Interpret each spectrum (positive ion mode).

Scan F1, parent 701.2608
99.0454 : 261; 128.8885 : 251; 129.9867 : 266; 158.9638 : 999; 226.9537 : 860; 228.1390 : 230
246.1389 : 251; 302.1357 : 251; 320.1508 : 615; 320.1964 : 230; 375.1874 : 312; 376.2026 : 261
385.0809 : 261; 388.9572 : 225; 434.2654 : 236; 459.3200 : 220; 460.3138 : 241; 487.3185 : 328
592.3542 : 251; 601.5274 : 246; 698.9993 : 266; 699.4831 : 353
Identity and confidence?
Best formula C34H43BrF2N6O3 as [M+H]+; not identified further. Retention time: 8.8 min.
Peak assignments: 592.3542: C34H44F2N5O2+ | 158.9638: C3H6BrF2+ | 99.0454: C5H7O2+

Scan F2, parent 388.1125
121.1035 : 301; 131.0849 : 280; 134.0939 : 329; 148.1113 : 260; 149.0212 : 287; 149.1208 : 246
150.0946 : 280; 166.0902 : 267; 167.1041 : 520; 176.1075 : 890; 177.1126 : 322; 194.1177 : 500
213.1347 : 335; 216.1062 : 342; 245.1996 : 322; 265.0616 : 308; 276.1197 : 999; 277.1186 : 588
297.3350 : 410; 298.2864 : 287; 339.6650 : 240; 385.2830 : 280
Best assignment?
C16H20F2N3O4S+ fits the precursor and fragments; [M+H]+ of C16H19F2N3O4S. Structure not assigned. Retention time: 6.8 min.
Peak assignments: 167.1041: C5H15N2O4+ | 166.0902: C6H16NO2S+ | 149.0212: C9H3F2+ | 148.1113: C10H14N+ | 134.0939: C4H12N3O2+ | 131.0849: C10H11+ | 121.1035: C6H14FO+

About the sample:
MS platform: maXis
Run type: standard
Material: natural product library compound MLS001158468
Method: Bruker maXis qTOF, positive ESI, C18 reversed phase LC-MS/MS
Dataset: NIH Natural Products Library
